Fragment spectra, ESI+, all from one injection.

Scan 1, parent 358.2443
[87.0443, 110] "C4H7O2+"
[89.0599, 1000] "C4H9O2+"
[103.0760, 26]
[107.0709, 19]
[131.0696, 17]
[133.0862, 602] "C6H13O3+"
[147.1021, 29]
[151.0974, 18]
[176.8513, 18]
[177.1128, 144] "C8H17O4+"
[191.1286, 21]
[195.1226, 39]
[229.1206, 20]
[239.1495, 70] "C10H23O6+"
[259.8572, 20]
[283.1758, 164] "C12H27O7+"
[341.2170, 199] "C15H33O8+"
Annotation: Likely formula C15H32O8 ([M+NH4]+, ion C15H36NO8+). Class: Organooxygen compounds. Confidence 0.99. Elutes at 225 s.
Chance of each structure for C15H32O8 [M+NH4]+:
COCCOCCOCCOCCOCCOCCOCCO, p=0.30
OCCCOCCOCCOCCOCCOCCOCCO, p=0.19
CC(O)COCCOCCOCCOCCOCCOCCO, p=0.17
CC(CO)OCCOCCOCCOCCOCCOCCO (in silico), p=0.03
other, p=0.31

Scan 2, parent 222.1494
[79.0546, 14]
[84.9600, 13]
[91.0542, 14]
[107.0851, 14]
[111.9684, 41]
[119.0492, 28]
[129.9785, 21]
[134.9967, 13]
[135.0440, 15]
[135.0804, 59] "C9H11O+"
[139.9632, 42]
[157.9737, 48]
[158.0123, 18]
[163.0756, 943] "C10H11O2+"
[176.1434, 15]
[178.1228, 29]
[204.1383, 125] "C13H18NO+"
[222.1491, 1000] "C13H20NO2+ (precursor)"
Annotation: Ion formula C13H20NO2+; adduct and structure open. Confidence 0.99. Elutes at 235 s.

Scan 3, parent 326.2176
[87.0442, 157] "C4H7O2+"
[89.0598, 1000] "C4H9O2+"
[103.0746, 48] "C5H11O2+"
[133.0861, 759] "C6H13O3+"
[177.1126, 125] "C8H17O4+"
[237.0913, 96]
[267.0654, 257]
[267.0990, 65]
[326.2183, 556] "C14H32NO7+ (precursor)"
Annotation: Likely formula C14H28O7 ([M+NH4]+, ion C14H32NO7+). Confidence 0.90. Elutes at 245 s.
Chance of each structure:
21-Crown-7, C1COCCOCCOCCOCCOCCOCCO1 as [M+NH4]+, p=0.27
C=COCCOCCOCCOCCOCCOCCO as [M+NH4]+, p=0.12
2-methyl-1,3,6,9,12,15,18-heptaoxacycloicosane, CC1OCCOCCOCCOCCOCCOCCO1 as [M+NH4]+, p=0.07
NCCOCCOCCOCCOCCOCCOCCO as [M+H]+, p=0.03
other, p=0.51

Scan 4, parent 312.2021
[86.0603, 11]
[87.0442, 1000] "C4H7O2+"
[89.0599, 101] "C4H9O2+"
[131.0704, 89] "C6H11O3+"
[133.0859, 41] "C6H13O3+"
[157.0860, 26]
[175.0967, 259]
[177.1124, 16]
[219.1240, 14]
[225.0918, 17]
[253.0868, 12]
[263.1497, 64] "C12H23O6+"
[280.1756, 36]
[312.2023, 161] "C13H30NO7+ (precursor)"
Annotation: Likely formula C13H26O7 ([M+NH4]+, ion C13H30NO7+). Class: Organooxygen compounds. Confidence 0.99. Elutes at 238 s.
Chance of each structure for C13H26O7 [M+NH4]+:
COCCOCCOCCOCCOCCOC(C)=O, p=0.18
2-methoxy-1,4,7,10,13,16-hexaoxacyclooctadecane, COC1COCCOCCOCCOCCOCCO1, p=0.07
COCCOCCOCCOCCOCCOCC=O, p=0.03
other, p=0.72

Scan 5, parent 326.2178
[87.0443, 1000] "C4H7O2+"
[89.0236, 54] "C3H5O3+"
[89.0601, 76] "C4H9O2+"
[133.0863, 49] "C6H13O3+"
[159.0650, 38]
[171.1667, 38]
[189.0335, 35]
[239.0711, 45]
[267.0660, 105]
[279.1487, 46]
[281.1598, 149] "C12H25O7+"
Annotation: Likely formula C14H28O7 ([M+NH4]+, ion C14H32NO7+). Confidence 0.94. Elutes at 221 s.
Chance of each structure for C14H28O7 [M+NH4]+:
CCOCCOCCOCCOCCOCCOC(C)=O, p=0.25
other, p=0.75

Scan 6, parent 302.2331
[85.0653, 14]
[88.0760, 52] "C4H10NO+"
[95.0492, 16] "C6H7O+"
[99.0443, 16]
[102.0913, 37] "C5H12NO+"
[106.0863, 24] "C4H12NO2+"
[107.0855, 10]
[113.0599, 100] "C6H9O2+"
[160.1465, 8]
[181.9184, 8]
[188.1215, 7]
[237.9084, 41]
[240.1960, 21] "C14H26NO2+"
[243.0643, 12]
[255.9195, 10]
[266.2116, 13]
[284.2227, 393] "C16H30NO3+"
[302.2332, 1000] "C16H32NO4+ (precursor)"
Annotation: Ion formula C16H32NO4+; adduct and structure open. Confidence 0.96. Elutes at 230 s.

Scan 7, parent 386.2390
[87.0442, 167] "C4H7O2+"
[89.0599, 784] "C4H9O2+"
[113.0604, 22]
[133.0860, 519] "C6H13O3+"
[149.0240, 30]
[177.1125, 212] "C8H17O4+"
[188.2242, 17]
[232.9275, 41]
[238.8602, 19]
[239.1480, 27]
[245.1375, 26]
[250.9379, 27]
[267.1017, 36]
[283.1756, 1000] "C12H27O7+"
[341.2630, 33]
Annotation: Likely formula C16H32O9 ([M+NH4]+, ion C16H36NO9+). Confidence 0.93. Elutes at 241 s.
Chance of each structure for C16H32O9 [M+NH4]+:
COC(=O)CCOCCOCCOCCOCCOCCOCCO, p=0.13
other, p=0.87

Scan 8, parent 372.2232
[87.0442, 1000] "C4H7O2+"
[89.0599, 583] "C4H9O2+"
[103.0390, 69] "C4H7O3+"
[103.0754, 199] "C5H11O2+"
[107.0706, 55] "C4H11O3+"
[117.0546, 281] "C5H9O3+"
[131.0705, 335] "C6H11O3+"
[133.0862, 462] "C6H13O3+"
[147.1012, 80] "C7H15O3+"
[161.0811, 54] "C7H13O4+"
[175.0968, 164] "C8H15O4+"
[177.1125, 74] "C8H17O4+"
[219.1234, 142]
[230.1437, 42]
[285.7958, 47]
[307.1759, 124] "C14H27O7+"
[313.1868, 62] "C13H29O8+"
[355.1981, 84]
Annotation: Likely formula C15H30O9 ([M+NH4]+, ion C15H34NO9+). Confidence 0.87. Elutes at 247 s.
Chance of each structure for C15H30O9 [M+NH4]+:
O=C(O)CCOCCOCCOCCOCCOCCOCCO, p=0.12
CC(=O)OCCOCCOCCOCCOCCOCCOCO (in silico), p=0.05
CC(=O)OCOCCOCCOCCOCCOCCOCCO (in silico), p=0.04
other, p=0.79

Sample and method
MS platform: Q Exactive
Run type: blank
Title: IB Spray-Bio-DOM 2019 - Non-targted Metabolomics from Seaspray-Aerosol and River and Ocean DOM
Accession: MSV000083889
